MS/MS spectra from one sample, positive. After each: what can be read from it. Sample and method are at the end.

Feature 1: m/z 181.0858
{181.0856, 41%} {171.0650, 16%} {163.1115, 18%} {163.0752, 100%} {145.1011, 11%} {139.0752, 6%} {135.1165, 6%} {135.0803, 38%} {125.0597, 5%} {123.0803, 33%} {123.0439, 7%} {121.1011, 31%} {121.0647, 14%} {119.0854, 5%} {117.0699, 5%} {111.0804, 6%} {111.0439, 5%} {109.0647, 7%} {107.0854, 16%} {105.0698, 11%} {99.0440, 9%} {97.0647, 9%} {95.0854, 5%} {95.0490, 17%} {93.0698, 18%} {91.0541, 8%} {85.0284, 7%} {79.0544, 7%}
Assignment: Ion formula C10H13O3+; adduct and structure open. (p = 1.00). RT 140 s.
Peaks: 79.0544 C6H7+ (loss of C4H6O3) | 85.0284 C4H5O2+ (loss of C6H8O) | 91.0541 C7H7+ (loss of C3H6O3) | 93.0698 C7H9+ (loss of C3H4O3) | 95.0490 C6H7O+ (loss of C4H6O2) | 95.0854 C7H11+ (loss of C3H2O3) | 97.0647 C6H9O+ (loss of C4H4O2) | 99.0440 C5H7O2+ (loss of C5H6O) | 105.0698 C8H9+ (loss of C2H4O3) | 107.0854 C8H11+ (loss of C2H2O3) | 109.0647 C7H9O+ (loss of C3H4O2) | 111.0439 C6H7O2+ (loss of C4H6O) | 111.0804 C7H11O+ (loss of C3H2O2) | 117.0699 C9H9+ (loss of CH2O2 + H2O) | 119.0854 C9H11+ (loss of CH2O3) | 121.0647 C8H9O+ (loss of C2H4O2) | 123.0439 C7H7O2+ (loss of C3H6O) | 123.0803 C8H11O+ (loss of C2H2O2) | 125.0597 C7H9O2+ (loss of C3H4O) | 135.0803 C9H11O+ (loss of CH2O2) | 139.0752 C8H11O2+ (loss of C2H2O) | 163.0752 C10H11O2+ (loss of H2O) | 181.0856 C10H13O3+ precursor

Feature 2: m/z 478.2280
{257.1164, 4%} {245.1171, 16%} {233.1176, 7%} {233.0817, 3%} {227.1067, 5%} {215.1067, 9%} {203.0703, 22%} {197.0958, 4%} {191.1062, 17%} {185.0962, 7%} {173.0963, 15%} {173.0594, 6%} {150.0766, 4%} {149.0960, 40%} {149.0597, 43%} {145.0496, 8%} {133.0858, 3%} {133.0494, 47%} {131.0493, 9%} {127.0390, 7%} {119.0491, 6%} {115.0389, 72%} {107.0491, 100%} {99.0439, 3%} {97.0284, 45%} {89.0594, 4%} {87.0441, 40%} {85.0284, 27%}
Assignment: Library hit: CC(CCc1ccc(O)cc1)OC1OC(COC2OCC(O)(CO)C2O)C(O)C(O)C1O; C21H32O11; [M+NH4]+. Stereochemistry is not determined. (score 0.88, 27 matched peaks). RT 137 s.
Peaks: 85.0284 C4H5O2+ | 87.0441 C4H7O2+ | 97.0284 C5H5O2+ | 99.0439 C5H7O2+ | 107.0491 C7H7O+ | 115.0389 C5H7O3+ | 119.0491 C8H7O+ | 127.0390 C6H7O3+ | 131.0493 C9H7O+ | 133.0494 C5H9O4+ | 145.0496 C6H9O4+ | 149.0597 C9H9O2+ | 149.0960 C10H13O+ | 150.0766 C5H12NO4+ | 173.0594 C11H9O2+ | 173.0963 C12H13O+ | 185.0962 C13H13O+ | 191.1062 C12H15O2+ | 197.0958 C14H13O+ | 203.0703 C12H11O3+ | 215.1067 C14H15O2+ | 227.1067 C15H15O2+ | 233.0817 C13H13O4+ | 233.1176 C14H17O3+ | 245.1171 C15H17O3+

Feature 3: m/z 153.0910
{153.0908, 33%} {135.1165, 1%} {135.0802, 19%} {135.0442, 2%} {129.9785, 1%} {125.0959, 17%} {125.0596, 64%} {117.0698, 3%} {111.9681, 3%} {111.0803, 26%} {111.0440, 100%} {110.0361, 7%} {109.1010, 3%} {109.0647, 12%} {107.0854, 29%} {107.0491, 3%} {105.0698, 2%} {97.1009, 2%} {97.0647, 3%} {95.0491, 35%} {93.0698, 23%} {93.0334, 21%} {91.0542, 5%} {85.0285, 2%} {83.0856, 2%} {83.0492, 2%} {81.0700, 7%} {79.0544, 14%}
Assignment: Ion formula C9H13O2+; adduct and structure open. (p = 1.00). RT 139 s.
Peaks: 79.0544 C6H7+ (loss of C3H6O2) | 81.0700 C6H9+ (loss of C3H4O2) | 91.0542 C7H7+ (loss of C2H6O2) | 93.0334 C6H5O+ (loss of C3H8O) | 93.0698 C7H9+ (loss of C2H4O2) | 95.0491 C6H7O+ (loss of C3H6O) | 107.0854 C8H11+ (loss of CH2O2) | 109.0647 C7H9O+ (loss of C2H4O) | 111.0440 C6H7O2+ (loss of C3H6) | 111.0803 C7H11O+ (loss of C2H2O) | 125.0596 C7H9O2+ (loss of C2H4) | 125.0959 C8H13O+ (loss of CO) | 135.0802 C9H11O+ (loss of H2O) | 153.0908 C9H13O2+ precursor

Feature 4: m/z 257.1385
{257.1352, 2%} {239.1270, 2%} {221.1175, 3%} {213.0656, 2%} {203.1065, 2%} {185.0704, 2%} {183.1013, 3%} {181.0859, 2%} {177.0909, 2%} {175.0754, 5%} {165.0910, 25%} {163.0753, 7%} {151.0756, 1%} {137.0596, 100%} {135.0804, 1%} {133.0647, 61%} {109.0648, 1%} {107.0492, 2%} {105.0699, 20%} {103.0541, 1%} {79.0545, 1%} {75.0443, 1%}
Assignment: Ion formula C13H21O5+; adduct and structure open. Class: Phenol ethers. (p = 1.00). RT 133 s.
Peaks: 105.0699 C8H9+ (loss of C5H12O5) | 133.0647 C9H9O+ (loss of C4H12O4) | 137.0596 C8H9O2+ (loss of C5H12O3) | 163.0753 C10H11O2+ (loss of C3H10O3) | 165.0910 C10H13O2+ (loss of C3H8O3) | 175.0754 C11H11O2+ (loss of C2H10O3)

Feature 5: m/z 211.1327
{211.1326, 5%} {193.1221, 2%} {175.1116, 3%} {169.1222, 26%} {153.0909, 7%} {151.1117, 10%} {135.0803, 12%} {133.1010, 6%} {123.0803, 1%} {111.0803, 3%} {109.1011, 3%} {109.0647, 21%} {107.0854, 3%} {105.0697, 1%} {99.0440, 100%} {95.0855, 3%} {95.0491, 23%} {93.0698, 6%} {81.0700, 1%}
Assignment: Ion formula C12H19O3+; adduct and structure open. (p = 1.00). RT 136 s.
Peaks: 93.0698 C7H9+ (loss of C5H10O3) | 95.0491 C6H7O+ (loss of C6H12O2) | 99.0440 C5H7O2+ (loss of C7H12O) | 109.0647 C7H9O+ (loss of C5H10O2) | 133.1010 C10H13+ (loss of C2H6O3) | 135.0803 C9H11O+ (loss of C3H8O2) | 151.1117 C10H15O+ (loss of C2H4O2) | 153.0909 C9H13O2+ (loss of C3H6O) | 169.1222 C10H17O2+ (loss of C2H2O) | 211.1326 C12H19O3+ precursor

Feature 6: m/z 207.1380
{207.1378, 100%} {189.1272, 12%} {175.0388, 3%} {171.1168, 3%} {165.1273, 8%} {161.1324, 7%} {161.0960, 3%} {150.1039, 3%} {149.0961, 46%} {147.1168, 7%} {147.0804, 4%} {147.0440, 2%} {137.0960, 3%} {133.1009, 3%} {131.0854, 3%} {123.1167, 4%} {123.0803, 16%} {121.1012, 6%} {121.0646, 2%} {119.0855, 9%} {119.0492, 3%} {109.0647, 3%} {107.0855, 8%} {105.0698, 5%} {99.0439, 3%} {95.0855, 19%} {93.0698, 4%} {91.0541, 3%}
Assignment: Ion formula C13H19O2+; adduct and structure open. (p = 1.00). RT 143 s.
Peaks: 91.0541 C7H7+ (loss of C6H12O2) | 93.0698 C7H9+ (loss of C6H10O2) | 95.0855 C7H11+ (loss of C6H8O2) | 99.0439 C5H7O2+ (loss of C8H12) | 105.0698 C8H9+ (loss of C5H10O2) | 107.0855 C8H11+ (loss of C5H8O2) | 109.0647 C7H9O+ (loss of C6H10O) | 119.0492 C8H7O+ (loss of C5H12O) | 119.0855 C9H11+ (loss of C4H8O2) | 121.0646 C8H9O+ (loss of C5H10O) | 121.1012 C9H13+ (loss of C4H6O2) | 123.0803 C8H11O+ (loss of C5H8O) | 123.1167 C9H15+ (loss of C4H4O2) | 131.0854 C10H11+ (loss of C3H8O2) | 133.1009 C10H13+ (loss of C3H6O2) | 137.0960 C9H13O+ (loss of C4H6O) | 147.0804 C10H11O+ (loss of C3H8O) | 147.1168 C11H15+ (loss of C2H4O2) | 149.0961 C10H13O+ (loss of C3H6O) | 161.0960 C11H13O+ (loss of C2H6O) | 161.1324 C12H17+ (loss of CH2O2) | 165.1273 C11H17O+ (loss of C2H2O) | 171.1168 C13H15+ (loss of 2 H2O) | 189.1272 C13H17O+ (loss of H2O) | 207.1378 C13H19O2+ precursor

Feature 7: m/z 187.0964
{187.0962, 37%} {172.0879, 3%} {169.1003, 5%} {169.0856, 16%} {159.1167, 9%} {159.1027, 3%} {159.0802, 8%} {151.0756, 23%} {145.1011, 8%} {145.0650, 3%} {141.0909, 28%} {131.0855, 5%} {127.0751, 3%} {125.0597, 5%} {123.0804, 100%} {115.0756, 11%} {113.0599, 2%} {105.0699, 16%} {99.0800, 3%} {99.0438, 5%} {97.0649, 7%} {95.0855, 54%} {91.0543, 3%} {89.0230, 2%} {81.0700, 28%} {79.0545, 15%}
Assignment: Ion C9H15O4+, likely [M+H]+ of C9H14O4; structure open. (p = 0.86). RT 142 s.
Peaks: 79.0545 C6H7+ (loss of C3H8O4) | 81.0700 C6H9+ (loss of C3H6O4) | 95.0855 C7H11+ (loss of C2H4O4) | 97.0649 C6H9O+ (loss of C3H6O3) | 99.0438 C5H7O2+ (loss of C4H8O2) | 105.0699 C8H9+ (loss of CH6O4) | 115.0756 C6H11O2+ (loss of C3H4O2) | 123.0804 C8H11O+ (loss of CH2O2 + H2O) | 125.0597 C7H9O2+ (loss of C2H6O2) | 141.0909 C8H13O2+ (loss of CH2O2) | 151.0756 C9H11O2+ (loss of 2 H2O) | 169.0856 C9H13O3+ (loss of H2O) | 187.0962 C9H15O4+ precursor

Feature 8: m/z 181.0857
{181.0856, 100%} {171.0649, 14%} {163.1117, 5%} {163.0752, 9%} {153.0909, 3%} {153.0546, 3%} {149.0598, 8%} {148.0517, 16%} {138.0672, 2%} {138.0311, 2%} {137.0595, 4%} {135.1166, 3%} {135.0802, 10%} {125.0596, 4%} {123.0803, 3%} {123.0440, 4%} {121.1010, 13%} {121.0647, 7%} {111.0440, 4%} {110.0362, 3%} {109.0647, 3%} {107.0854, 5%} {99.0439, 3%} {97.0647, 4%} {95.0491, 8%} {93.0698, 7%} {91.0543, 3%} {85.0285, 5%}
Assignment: Ion formula C10H13O3+; adduct and structure open. (p = 1.00). RT 145 s.
Peaks: 85.0285 C4H5O2+ (loss of C6H8O) | 91.0543 C7H7+ (loss of C3H6O3) | 93.0698 C7H9+ (loss of C3H4O3) | 95.0491 C6H7O+ (loss of C4H6O2) | 97.0647 C6H9O+ (loss of C4H4O2) | 99.0439 C5H7O2+ (loss of C5H6O) | 107.0854 C8H11+ (loss of C2H2O3) | 109.0647 C7H9O+ (loss of C3H4O2) | 110.0362 C6H6O2+• | 111.0440 C6H7O2+ (loss of C4H6O) | 121.0647 C8H9O+ (loss of C2H4O2) | 123.0440 C7H7O2+ (loss of C3H6O) | 123.0803 C8H11O+ (loss of C2H2O2) | 125.0596 C7H9O2+ (loss of C3H4O) | 135.0802 C9H11O+ (loss of CH2O2) | 137.0595 C8H9O2+ (loss of C2H4O) | 138.0311 C7H6O3+• | 138.0672 C8H10O2+• | 148.0517 C9H8O2+• | 149.0598 C9H9O2+ (loss of CH4O) | 153.0546 C8H9O3+ (loss of C2H4) | 153.0909 C9H13O2+ (loss of CO) | 163.0752 C10H11O2+ (loss of H2O) | 181.0856 C10H13O3+ precursor

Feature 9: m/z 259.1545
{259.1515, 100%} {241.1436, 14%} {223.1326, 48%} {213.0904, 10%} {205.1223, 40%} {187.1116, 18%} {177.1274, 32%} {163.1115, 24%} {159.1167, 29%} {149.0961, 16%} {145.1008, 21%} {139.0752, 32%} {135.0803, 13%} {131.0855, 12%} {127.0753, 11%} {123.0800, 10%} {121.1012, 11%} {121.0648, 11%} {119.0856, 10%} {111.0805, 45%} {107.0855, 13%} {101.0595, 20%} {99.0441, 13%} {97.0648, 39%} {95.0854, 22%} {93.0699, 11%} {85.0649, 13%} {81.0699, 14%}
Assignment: No confident match or formula. RT 148 s.

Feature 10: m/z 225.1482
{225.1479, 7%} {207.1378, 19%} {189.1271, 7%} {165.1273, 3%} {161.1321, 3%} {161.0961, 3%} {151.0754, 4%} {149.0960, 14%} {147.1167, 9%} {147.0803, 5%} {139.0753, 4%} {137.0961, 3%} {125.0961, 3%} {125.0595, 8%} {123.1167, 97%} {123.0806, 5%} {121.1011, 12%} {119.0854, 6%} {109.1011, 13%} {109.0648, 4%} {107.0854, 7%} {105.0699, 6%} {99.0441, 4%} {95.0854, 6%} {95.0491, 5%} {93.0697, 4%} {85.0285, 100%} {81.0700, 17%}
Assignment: Ion formula C13H21O3+; adduct and structure open. (p = 1.00). RT 136 s.
Peaks: 81.0700 C6H9+ (loss of C7H12O3) | 85.0285 C4H5O2+ (loss of C9H16O) | 95.0491 C6H7O+ (loss of C7H14O2) | 95.0854 C7H11+ (loss of C6H10O3) | 105.0699 C8H9+ (loss of C5H12O3) | 107.0854 C8H11+ (loss of C5H10O3) | 109.0648 C7H9O+ (loss of C6H12O2) | 109.1011 C8H13+ (loss of C5H8O3) | 119.0854 C9H11+ (loss of C4H10O3) | 121.1011 C9H13+ (loss of C4H8O3) | 123.0806 C8H11O+ (loss of C5H10O2) | 123.1167 C9H15+ (loss of C4H6O3) | 125.0595 C7H9O2+ (loss of C6H12O) | 139.0753 C8H11O2+ (loss of C5H10O) | 147.0803 C10H11O+ (loss of C3H10O2) | 147.1167 C11H15+ (loss of C2H6O3) | 149.0960 C10H13O+ (loss of C3H8O2) | 189.1271 C13H17O+ (loss of 2 H2O) | 207.1378 C13H19O2+ (loss of H2O) | 225.1479 C13H21O3+ precursor

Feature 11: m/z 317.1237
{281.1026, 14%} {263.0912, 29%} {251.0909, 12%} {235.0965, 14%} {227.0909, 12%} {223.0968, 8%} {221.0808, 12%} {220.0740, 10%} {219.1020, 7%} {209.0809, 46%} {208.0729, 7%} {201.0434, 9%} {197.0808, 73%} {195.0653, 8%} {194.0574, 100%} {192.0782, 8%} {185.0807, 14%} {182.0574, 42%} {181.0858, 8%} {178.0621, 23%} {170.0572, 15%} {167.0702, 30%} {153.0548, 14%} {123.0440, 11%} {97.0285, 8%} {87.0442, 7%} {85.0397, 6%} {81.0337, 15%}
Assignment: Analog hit: 2-[(3,4,5-trihydroxyoxan-2-yl)oxymethyl]-6-(3,4,5-trimethoxyphenoxy)oxane-3,4,5-triol | COc1cc(OC2OC(COC3OCC(O)C(O)C3O)C(O)C(O)C2O)cc(OC)c1OC | [M+H]+ | delta -162.0528 | -C6H10O5. That gives C14H20O8 ([M+H]+). The link is tentative. RT 133 s.
Peaks: 81.0337 C5H5O+ | 87.0442 C4H7O2+ | 97.0285 C5H5O2+ | 153.0548 C8H9O3+ (loss of C6H12O5) | 167.0702 C9H11O3+ (loss of C5H10O5) | 170.0572 C8H10O4+• | 178.0621 C10H10O3+• | 181.0858 C10H13O3+ (loss of C4H8O5) | 182.0574 C9H10O4+• | 185.0807 C9H13O4+ (loss of C5H8O4) | 194.0574 C10H10O4+• | 195.0653 C10H11O4+ (loss of C4H10O4) | 197.0808 C10H13O4+ (loss of C4H8O4) | 209.0809 C11H13O4+ (loss of C3H8O4) | 221.0808 C12H13O4+ (loss of C2H8O4) | 223.0968 C12H15O4+ (loss of C2H6O4) | 227.0909 C11H15O5+ (loss of C3H6O3) | 235.0965 C13H15O4+ (loss of CH6O4) | 251.0909 C13H15O5+ (loss of CH6O3) | 263.0912 C14H15O5+ (loss of 3 H2O) | 281.1026 C14H17O6+ (loss of 2 H2O)

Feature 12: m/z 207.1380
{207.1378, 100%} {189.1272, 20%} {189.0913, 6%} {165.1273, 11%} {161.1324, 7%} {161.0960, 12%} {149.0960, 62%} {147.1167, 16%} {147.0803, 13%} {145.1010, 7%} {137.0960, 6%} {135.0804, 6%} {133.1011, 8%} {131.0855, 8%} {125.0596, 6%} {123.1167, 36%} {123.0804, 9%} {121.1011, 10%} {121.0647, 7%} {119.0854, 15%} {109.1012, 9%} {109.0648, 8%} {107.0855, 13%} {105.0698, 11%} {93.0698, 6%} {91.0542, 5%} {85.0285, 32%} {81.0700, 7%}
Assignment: Ion formula C13H19O2+; adduct and structure open. (p = 0.99). RT 138 s.
Peaks: 81.0700 C6H9+ (loss of C7H10O2) | 85.0285 C4H5O2+ (loss of C9H14) | 91.0542 C7H7+ (loss of C6H12O2) | 93.0698 C7H9+ (loss of C6H10O2) | 105.0698 C8H9+ (loss of C5H10O2) | 107.0855 C8H11+ (loss of C5H8O2) | 109.0648 C7H9O+ (loss of C6H10O) | 109.1012 C8H13+ (loss of C5H6O2) | 119.0854 C9H11+ (loss of C4H8O2) | 121.0647 C8H9O+ (loss of C5H10O) | 121.1011 C9H13+ (loss of C4H6O2) | 123.0804 C8H11O+ (loss of C5H8O) | 123.1167 C9H15+ (loss of C4H4O2) | 125.0596 C7H9O2+ (loss of C6H10) | 131.0855 C10H11+ (loss of C3H8O2) | 133.1011 C10H13+ (loss of C3H6O2) | 135.0804 C9H11O+ (loss of C4H8O) | 137.0960 C9H13O+ (loss of C4H6O) | 145.1010 C11H13+ (loss of C2H6O2) | 147.0803 C10H11O+ (loss of C3H8O) | 147.1167 C11H15+ (loss of C2H4O2) | 149.0960 C10H13O+ (loss of C3H6O) | 161.0960 C11H13O+ (loss of C2H6O) | 161.1324 C12H17+ (loss of CH2O2) | 165.1273 C11H17O+ (loss of C2H2O) | 189.1272 C13H17O+ (loss of H2O) | 207.1378 C13H19O2+ precursor

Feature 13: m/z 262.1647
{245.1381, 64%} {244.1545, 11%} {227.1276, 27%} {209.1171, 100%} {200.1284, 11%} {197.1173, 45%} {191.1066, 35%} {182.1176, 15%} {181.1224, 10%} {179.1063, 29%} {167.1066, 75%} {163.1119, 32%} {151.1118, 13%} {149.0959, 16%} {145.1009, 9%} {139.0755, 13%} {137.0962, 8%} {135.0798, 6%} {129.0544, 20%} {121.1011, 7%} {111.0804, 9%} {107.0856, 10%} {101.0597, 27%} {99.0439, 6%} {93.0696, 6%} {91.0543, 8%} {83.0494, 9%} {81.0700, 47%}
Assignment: Ion formula C12H24NO5+; adduct and structure open. (p = 1.00). RT 138 s.
Peaks: 81.0700 C6H9+ (loss of C6H15NO5) | 83.0494 C5H7O+ (loss of C7H17NO4) | 91.0543 C7H7+ (loss of C5H17NO5) | 93.0696 C7H9+ (loss of C5H15NO5) | 99.0439 C5H7O2+ (loss of C7H17NO3) | 101.0597 C5H9O2+ (loss of C7H15NO3) | 107.0856 C8H11+ (loss of C4H13NO5) | 111.0804 C7H11O+ (loss of C5H13NO4) | 121.1011 C9H13+ (loss of C3H11NO5) | 129.0544 C6H9O3+ (loss of C6H15NO2) | 135.0798 C9H11O+ (loss of C3H13NO4) | 137.0962 C9H13O+ (loss of C3H11NO4) | 139.0755 C8H11O2+ (loss of C4H13NO3) | 145.1009 C11H13+ (loss of CH11NO5) | 149.0959 C10H13O+ (loss of C2H11NO4) | 151.1118 C10H15O+ (loss of C2H9NO4) | 163.1119 C11H15O+ (loss of CH9NO4) | 167.1066 C10H15O2+ (loss of C2H9NO3) | 179.1063 C11H15O2+ (loss of CH9NO3) | 181.1224 C11H17O2+ (loss of CH7NO3) | 182.1176 C10H16NO2+ (loss of C2H8O3) | 191.1066 C12H15O2+ (loss of H9NO3) | 197.1173 C11H17O3+ (loss of CH7NO2) | 200.1284 C10H18NO3+ (loss of C2H6O2) | 209.1171 C12H17O3+ (loss of 2 H2O + NH3) | 227.1276 C12H19O4+ (loss of H2O + NH3) | 244.1545 C12H22NO4+ (loss of H2O) | 245.1381 C12H21O5+ (loss of NH3)

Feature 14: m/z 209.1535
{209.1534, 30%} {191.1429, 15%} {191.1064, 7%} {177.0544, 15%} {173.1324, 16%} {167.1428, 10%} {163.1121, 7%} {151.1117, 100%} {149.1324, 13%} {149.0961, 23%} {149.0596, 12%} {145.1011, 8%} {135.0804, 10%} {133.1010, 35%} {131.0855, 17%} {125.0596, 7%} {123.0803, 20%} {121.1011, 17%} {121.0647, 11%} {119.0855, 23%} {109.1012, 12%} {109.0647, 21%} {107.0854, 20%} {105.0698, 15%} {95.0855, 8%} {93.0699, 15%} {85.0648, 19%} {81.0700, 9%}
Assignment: Ion formula C13H21O2+; adduct and structure open. (p = 1.00). RT 146 s.
Peaks: 81.0700 C6H9+ (loss of C7H12O2) | 85.0648 C5H9O+ (loss of C8H12O) | 93.0699 C7H9+ (loss of C6H12O2) | 95.0855 C7H11+ (loss of C6H10O2) | 105.0698 C8H9+ (loss of C5H12O2) | 107.0854 C8H11+ (loss of C5H10O2) | 109.0647 C7H9O+ (loss of C6H12O) | 109.1012 C8H13+ (loss of C5H8O2) | 119.0855 C9H11+ (loss of C4H10O2) | 121.0647 C8H9O+ (loss of C5H12O) | 121.1011 C9H13+ (loss of C4H8O2) | 123.0803 C8H11O+ (loss of C5H10O) | 125.0596 C7H9O2+ (loss of C6H12) | 131.0855 C10H11+ (loss of C3H10O2) | 133.1010 C10H13+ (loss of C3H8O2) | 135.0804 C9H11O+ (loss of C4H10O) | 145.1011 C11H13+ (loss of C2H8O2) | 149.0961 C10H13O+ (loss of C3H8O) | 149.1324 C11H17+ (loss of C2H4O2) | 151.1117 C10H15O+ (loss of C3H6O) | 163.1121 C11H15O+ (loss of C2H6O) | 167.1428 C11H19O+ (loss of C2H2O) | 173.1324 C13H17+ (loss of 2 H2O) | 191.1429 C13H19O+ (loss of H2O) | 209.1534 C13H21O2+ precursor

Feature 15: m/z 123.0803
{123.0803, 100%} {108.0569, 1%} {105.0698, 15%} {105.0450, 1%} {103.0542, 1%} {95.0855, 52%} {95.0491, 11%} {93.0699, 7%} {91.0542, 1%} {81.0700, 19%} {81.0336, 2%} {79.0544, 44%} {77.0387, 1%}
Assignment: Ion formula C8H11O+; adduct and structure open. (p = 1.00). RT 141 s.
Peaks: 79.0544 C6H7+ (loss of C2H4O) | 81.0700 C6H9+ (loss of C2H2O) | 93.0699 C7H9+ (loss of CH2O) | 95.0491 C6H7O+ (loss of C2H4) | 95.0855 C7H11+ (loss of CO) | 105.0698 C8H9+ (loss of H2O) | 123.0803 C8H11O+ precursor

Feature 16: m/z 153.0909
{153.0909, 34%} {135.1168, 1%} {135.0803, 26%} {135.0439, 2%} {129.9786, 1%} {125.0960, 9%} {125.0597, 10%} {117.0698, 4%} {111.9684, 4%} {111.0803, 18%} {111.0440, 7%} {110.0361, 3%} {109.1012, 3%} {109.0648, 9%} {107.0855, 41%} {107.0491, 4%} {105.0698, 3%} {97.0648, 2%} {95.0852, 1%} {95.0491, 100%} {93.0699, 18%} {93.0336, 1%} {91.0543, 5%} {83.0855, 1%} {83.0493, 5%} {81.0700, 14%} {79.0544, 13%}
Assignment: Ion formula C9H13O2+; adduct and structure open. (p = 1.00). RT 133 s.
Peaks: 79.0544 C6H7+ (loss of C3H6O2) | 81.0700 C6H9+ (loss of C3H4O2) | 83.0493 C5H7O+ (loss of C4H6O) | 91.0543 C7H7+ (loss of C2H6O2) | 93.0699 C7H9+ (loss of C2H4O2) | 95.0491 C6H7O+ (loss of C3H6O) | 107.0855 C8H11+ (loss of CH2O2) | 109.0648 C7H9O+ (loss of C2H4O) | 111.0440 C6H7O2+ (loss of C3H6) | 111.0803 C7H11O+ (loss of C2H2O) | 125.0597 C7H9O2+ (loss of C2H4) | 125.0960 C8H13O+ (loss of CO) | 135.0803 C9H11O+ (loss of H2O) | 153.0909 C9H13O2+ precursor

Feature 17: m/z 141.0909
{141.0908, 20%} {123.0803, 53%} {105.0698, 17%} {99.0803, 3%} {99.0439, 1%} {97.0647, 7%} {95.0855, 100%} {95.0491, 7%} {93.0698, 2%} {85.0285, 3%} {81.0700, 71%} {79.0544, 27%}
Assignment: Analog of Terrein (CC=CC1=CC(=O)C(O)C1O); mass difference -13.9793, +H2 -O. Likely C8H12O2, observed as [M+H]+. Reads as a carbonyl reduced to CH2. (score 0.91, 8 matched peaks). RT 141 s.
Peaks: 79.0544 C6H7+ (loss of C2H6O2) | 81.0700 C6H9+ (loss of C2H4O2) | 93.0698 C7H9+ (loss of CH4O2) | 95.0491 C6H7O+ (loss of C2H6O) | 95.0855 C7H11+ (loss of CH2O2) | 97.0647 C6H9O+ (loss of C2H4O) | 105.0698 C8H9+ (loss of 2 H2O) | 123.0803 C8H11O+ (loss of H2O) | 141.0908 C8H13O2+ precursor

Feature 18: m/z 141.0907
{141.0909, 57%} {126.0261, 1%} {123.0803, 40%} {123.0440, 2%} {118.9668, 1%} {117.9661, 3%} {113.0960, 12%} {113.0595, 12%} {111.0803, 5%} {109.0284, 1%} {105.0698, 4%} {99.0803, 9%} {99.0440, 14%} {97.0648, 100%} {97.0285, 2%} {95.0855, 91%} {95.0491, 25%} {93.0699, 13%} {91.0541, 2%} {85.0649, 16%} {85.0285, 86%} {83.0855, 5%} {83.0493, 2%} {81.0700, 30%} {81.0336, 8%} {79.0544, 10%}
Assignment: Ion formula C8H13O2+; adduct and structure open. (p = 1.00). RT 134 s.
Chance of each structure: 3-(oxan-2-yl)propanoic acid, O=C(O)CCC1CCCCO1 as [M+H-H2O]+, p=0.11 | Dimedone, CC1(C)CC(=O)CC(=O)C1 as [M+H]+, p=0.10 | 5-(1-hydroxy-2-methylpropyl)oxolan-2-one, CC(C)C(O)C1CCC(=O)O1 as [M+H-H2O]+, p=0.06 | none of these, p=0.73
Peaks: 79.0544 C6H7+ (loss of C2H6O2) | 81.0336 C5H5O+ (loss of C3H8O) | 81.0700 C6H9+ (loss of C2H4O2) | 83.0855 C6H11+ (loss of C2H2O2) | 85.0285 C4H5O2+ (loss of C4H8) | 85.0649 C5H9O+ (loss of C3H4O) | 93.0699 C7H9+ (loss of CH4O2) | 95.0491 C6H7O+ (loss of C2H6O) | 95.0855 C7H11+ (loss of CH2O2) | 97.0648 C6H9O+ (loss of C2H4O) | 99.0440 C5H7O2+ (loss of C3H6) | 99.0803 C6H11O+ (loss of C2H2O) | 111.0803 C7H11O+ (loss of CH2O) | 113.0595 C6H9O2+ (loss of C2H4) | 113.0960 C7H13O+ (loss of CO) | 123.0803 C8H11O+ (loss of H2O) | 141.0909 C8H13O2+ precursor

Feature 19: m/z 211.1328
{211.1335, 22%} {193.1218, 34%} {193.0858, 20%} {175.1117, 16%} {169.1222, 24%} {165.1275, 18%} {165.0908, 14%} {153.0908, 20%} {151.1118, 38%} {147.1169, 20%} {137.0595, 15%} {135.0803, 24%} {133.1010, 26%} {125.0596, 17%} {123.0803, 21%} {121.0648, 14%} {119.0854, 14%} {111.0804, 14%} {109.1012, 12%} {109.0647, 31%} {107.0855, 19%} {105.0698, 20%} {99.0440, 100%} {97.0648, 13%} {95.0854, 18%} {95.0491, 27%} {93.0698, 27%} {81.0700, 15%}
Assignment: Ion formula C12H19O3+; adduct and structure open. (p = 1.00). RT 141 s.
Peaks: 81.0700 C6H9+ (loss of C6H10O3) | 93.0698 C7H9+ (loss of C5H10O3) | 95.0491 C6H7O+ (loss of C6H12O2) | 95.0854 C7H11+ (loss of C5H8O3) | 97.0648 C6H9O+ (loss of C6H10O2) | 99.0440 C5H7O2+ (loss of C7H12O) | 105.0698 C8H9+ (loss of C4H10O3) | 107.0855 C8H11+ (loss of C4H8O3) | 109.0647 C7H9O+ (loss of C5H10O2) | 109.1012 C8H13+ (loss of C4H6O3) | 111.0804 C7H11O+ (loss of C5H8O2) | 119.0854 C9H11+ (loss of C3H8O3) | 121.0648 C8H9O+ (loss of C4H10O2) | 123.0803 C8H11O+ (loss of C4H8O2) | 125.0596 C7H9O2+ (loss of C5H10O) | 133.1010 C10H13+ (loss of C2H6O3) | 135.0803 C9H11O+ (loss of C3H8O2) | 137.0595 C8H9O2+ (loss of C4H10O) | 147.1169 C11H15+ (loss of CH2O2 + H2O) | 151.1118 C10H15O+ (loss of C2H4O2) | 153.0908 C9H13O2+ (loss of C3H6O) | 165.0908 C10H13O2+ (loss of C2H6O) | 165.1275 C11H17O+ (loss of CH2O2) | 169.1222 C10H17O2+ (loss of C2H2O) | 175.1117 C12H15O+ (loss of 2 H2O) | 193.1218 C12H17O2+ (loss of H2O) | 211.1335 C12H19O3+ precursor

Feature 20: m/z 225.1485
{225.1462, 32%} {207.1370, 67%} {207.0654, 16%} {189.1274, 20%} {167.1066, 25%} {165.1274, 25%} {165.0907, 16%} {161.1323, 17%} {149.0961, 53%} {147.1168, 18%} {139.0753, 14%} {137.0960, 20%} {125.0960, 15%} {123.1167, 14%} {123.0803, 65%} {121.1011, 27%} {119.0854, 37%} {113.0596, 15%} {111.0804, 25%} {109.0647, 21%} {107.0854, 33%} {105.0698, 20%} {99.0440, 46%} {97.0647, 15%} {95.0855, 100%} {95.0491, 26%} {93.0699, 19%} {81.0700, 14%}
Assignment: Ion C13H21O3+, likely [M+H]+ of C13H20O3; structure open. (p = 0.85). RT 143 s.
Peaks: 81.0700 C6H9+ (loss of C7H12O3) | 93.0699 C7H9+ (loss of C6H12O3) | 95.0491 C6H7O+ (loss of C7H14O2) | 95.0855 C7H11+ (loss of C6H10O3) | 97.0647 C6H9O+ (loss of C7H12O2) | 99.0440 C5H7O2+ (loss of C8H14O) | 105.0698 C8H9+ (loss of C5H12O3) | 107.0854 C8H11+ (loss of C5H10O3) | 109.0647 C7H9O+ (loss of C6H12O2) | 111.0804 C7H11O+ (loss of C6H10O2) | 113.0596 C6H9O2+ (loss of C7H12O) | 119.0854 C9H11+ (loss of C4H10O3) | 121.1011 C9H13+ (loss of C4H8O3) | 123.0803 C8H11O+ (loss of C5H10O2) | 123.1167 C9H15+ (loss of C4H6O3) | 125.0960 C8H13O+ (loss of C5H8O2) | 137.0960 C9H13O+ (loss of C4H8O2) | 139.0753 C8H11O2+ (loss of C5H10O) | 147.1168 C11H15+ (loss of C2H6O3) | 149.0961 C10H13O+ (loss of C3H8O2) | 161.1323 C12H17+ (loss of CH2O2 + H2O) | 165.0907 C10H13O2+ (loss of C3H8O) | 165.1274 C11H17O+ (loss of C2H4O2) | 167.1066 C10H15O2+ (loss of C3H6O) | 189.1274 C13H17O+ (loss of 2 H2O) | 207.1370 C13H19O2+ (loss of H2O) | 225.1462 C13H21O3+ precursor

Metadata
Species named by the depositors: Homo sapiens
MS platform: Q Exactive
Run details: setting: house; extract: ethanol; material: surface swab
Project: Homechem LCMS data
Keywords: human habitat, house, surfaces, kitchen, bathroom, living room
